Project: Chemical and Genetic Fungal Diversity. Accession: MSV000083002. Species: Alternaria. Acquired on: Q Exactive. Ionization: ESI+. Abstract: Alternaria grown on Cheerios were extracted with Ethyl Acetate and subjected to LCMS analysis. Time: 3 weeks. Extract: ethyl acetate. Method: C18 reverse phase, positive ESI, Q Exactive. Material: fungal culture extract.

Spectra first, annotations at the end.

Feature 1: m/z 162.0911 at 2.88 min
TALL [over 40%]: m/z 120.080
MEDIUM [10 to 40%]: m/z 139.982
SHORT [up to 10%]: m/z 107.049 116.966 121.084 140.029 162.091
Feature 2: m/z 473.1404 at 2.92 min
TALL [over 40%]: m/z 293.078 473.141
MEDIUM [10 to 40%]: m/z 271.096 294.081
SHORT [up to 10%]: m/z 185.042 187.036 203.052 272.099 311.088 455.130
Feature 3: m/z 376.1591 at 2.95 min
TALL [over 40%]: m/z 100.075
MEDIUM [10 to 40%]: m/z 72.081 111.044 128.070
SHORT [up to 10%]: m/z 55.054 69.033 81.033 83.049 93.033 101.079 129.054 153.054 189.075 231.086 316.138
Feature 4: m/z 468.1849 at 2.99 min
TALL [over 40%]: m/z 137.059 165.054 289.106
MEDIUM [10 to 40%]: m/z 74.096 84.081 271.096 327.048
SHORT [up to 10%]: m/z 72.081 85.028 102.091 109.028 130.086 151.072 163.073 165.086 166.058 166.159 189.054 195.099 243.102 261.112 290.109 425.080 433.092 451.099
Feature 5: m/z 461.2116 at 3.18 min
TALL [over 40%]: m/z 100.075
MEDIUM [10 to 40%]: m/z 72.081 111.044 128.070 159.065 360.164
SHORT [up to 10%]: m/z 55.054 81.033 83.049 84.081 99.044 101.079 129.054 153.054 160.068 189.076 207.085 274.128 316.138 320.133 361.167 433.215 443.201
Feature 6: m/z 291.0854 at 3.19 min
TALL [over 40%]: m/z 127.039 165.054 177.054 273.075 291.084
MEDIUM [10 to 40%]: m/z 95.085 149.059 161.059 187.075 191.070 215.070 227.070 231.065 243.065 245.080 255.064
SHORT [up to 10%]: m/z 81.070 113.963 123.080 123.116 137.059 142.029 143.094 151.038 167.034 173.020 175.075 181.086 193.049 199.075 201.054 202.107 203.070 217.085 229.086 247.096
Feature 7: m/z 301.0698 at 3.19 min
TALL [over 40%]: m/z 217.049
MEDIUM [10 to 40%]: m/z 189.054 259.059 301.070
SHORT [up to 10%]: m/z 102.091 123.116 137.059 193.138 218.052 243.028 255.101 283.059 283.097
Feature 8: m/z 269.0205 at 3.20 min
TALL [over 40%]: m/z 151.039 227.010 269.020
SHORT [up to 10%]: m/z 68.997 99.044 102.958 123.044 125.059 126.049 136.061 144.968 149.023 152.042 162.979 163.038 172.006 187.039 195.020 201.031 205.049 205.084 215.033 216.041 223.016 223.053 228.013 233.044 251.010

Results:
1 (162.0911): Ion formula C10H12NO+; adduct and structure open. Possibly formed in the source.
Peak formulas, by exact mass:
m/z 120.080 C8H10N+ (loss of C2H2O)
m/z 162.091 C10H12NO+ (precursor)
2 (473.1404): C22H26NaO10+; most likely C22H26O10 as [M+Na]+. No structure assigned.
Peak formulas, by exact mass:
m/z 203.052 C6H12NaO6+
m/z 271.096 C16H15O4+
m/z 293.078 C16H14NaO4+ (loss of C6H12O6)
m/z 311.088 C16H16NaO5+ (loss of C6H10O5)
m/z 455.130 C22H24NaO9+ (loss of H2O)
m/z 473.141 C22H26NaO10+ (precursor)
3 (376.1591): Ion formula C16H26NO9+; adduct and structure open. Class: Carboxylic acids and derivatives.
Peak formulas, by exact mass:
m/z 72.081 C4H10N+
m/z 81.033 C5H5O+
m/z 83.049 C5H7O+
m/z 100.075 C5H10NO+
m/z 111.044 C6H7O2+
m/z 128.070 C6H10NO2+
m/z 153.054 C8H9O3+
4 (468.1849): C22H30NO10+; most likely C22H26O10 as [M+NH4]+. No structure assigned.
Peak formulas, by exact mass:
m/z 137.059 C8H9O2+
m/z 165.054 C9H9O3+
m/z 166.159 C11H20N+
m/z 189.054 C11H9O3+
m/z 261.112 C15H17O4+
m/z 271.096 C16H15O4+ (loss of C6H15NO6)
m/z 289.106 C16H17O5+ (loss of C6H13NO5)
5 (461.2116): C20H33N2O10+; most likely C20H32N2O10 as [M+H]+. No structure assigned. Class: Carboxylic acids and derivatives.
Peak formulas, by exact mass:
m/z 55.054 C4H7+
m/z 72.081 C4H10N+
m/z 81.033 C5H5O+
m/z 83.049 C5H7O+
m/z 99.044 C5H7O2+
m/z 100.075 C5H10NO+
m/z 111.044 C6H7O2+
m/z 128.070 C6H10NO2+
m/z 153.054 C8H9O3+
m/z 159.065 C7H11O4+
m/z 189.076 C8H13O5+
m/z 316.138 C14H22NO7+ (loss of C6H11NO3)
m/z 320.133 C13H22NO8+ (loss of C7H11NO2)
m/z 360.164 C16H26NO8+ (loss of C4H7NO2)
6 (291.0854): C15H15O6+; most likely C15H14O6 as [M+H]+. No structure assigned.
Peak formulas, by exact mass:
m/z 81.070 C6H9+
m/z 95.085 C7H11+ (loss of C8H4O6)
m/z 123.080 C8H11O+ (loss of C7H4O5)
m/z 127.039 C6H7O3+ (loss of C9H8O3)
m/z 137.059 C8H9O2+ (loss of C7H6O4)
m/z 149.059 C9H9O2+ (loss of C6H6O4)
m/z 151.038 C8H7O3+ (loss of C7H8O3)
m/z 161.059 C10H9O2+ (loss of C5H6O4)
m/z 165.054 C9H9O3+ (loss of C6H6O3)
m/z 167.034 C8H7O4+ (loss of C7H8O2)
m/z 175.075 C11H11O2+ (loss of C4H4O4)
m/z 177.054 C10H9O3+ (loss of C5H6O3)
m/z 187.075 C12H11O2+ (loss of C3H4O4)
m/z 191.070 C11H11O3+ (loss of C4H4O3)
m/z 193.049 C10H9O4+ (loss of C5H6O2)
m/z 199.075 C13H11O2+ (loss of C2H4O4)
m/z 201.054 C12H9O3+ (loss of C3H6O3)
m/z 203.070 C12H11O3+ (loss of C3H4O3)
m/z 215.070 C13H11O3+ (loss of C2H4O3)
m/z 217.085 C13H13O3+ (loss of C2H2O3)
m/z 227.070 C14H11O3+ (loss of CH2O2 + H2O)
m/z 229.086 C14H13O3+ (loss of CH2O3)
m/z 231.065 C13H11O4+ (loss of C2H4O2)
m/z 243.065 C14H11O4+ (loss of CH4O2)
m/z 245.080 C14H13O4+ (loss of CH2O2)
m/z 247.096 C14H15O4+ (loss of CO2)
m/z 255.064 C15H11O4+ (loss of 2 H2O)
m/z 273.075 C15H13O5+ (loss of H2O)
m/z 291.084 C15H15O6+ (precursor)
7 (301.0698): Ion formula C16H13O6+; adduct and structure open.
Peak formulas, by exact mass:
m/z 137.059 C8H9O2+ (loss of C8H4O4)
m/z 189.054 C11H9O3+ (loss of C5H4O3)
m/z 217.049 C12H9O4+ (loss of C4H4O2)
m/z 243.028 C13H7O5+ (loss of C3H6O)
m/z 259.059 C14H11O5+ (loss of C2H2O)
m/z 283.059 C16H11O5+ (loss of H2O)
m/z 301.070 C16H13O6+ (precursor)
8 (269.0205): C12H10ClO5+; most likely C12H9ClO5 as [M+H]+. No structure assigned.
Peak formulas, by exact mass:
m/z 68.997 C3HO2+
m/z 99.044 C5H7O2+ (loss of C7H3ClO3)
m/z 102.958 C3ClO2+ (loss of C9H10O3)
m/z 123.044 C7H7O2+ (loss of C5H3ClO3)
m/z 144.968 C5H2ClO3+ (loss of C7H8O2)
m/z 151.039 C8H7O3+ (loss of C4H3ClO2)
m/z 195.020 C10H8ClO2+ (loss of C2H2O3)
m/z 205.049 C11H9O4+ (loss of CHClO)
m/z 215.033 C12H7O4+ (loss of H3ClO)
m/z 227.010 C10H8ClO4+ (loss of C2H2O)
m/z 251.010 C12H8ClO4+ (loss of H2O)
m/z 269.020 C12H10ClO5+ (precursor)
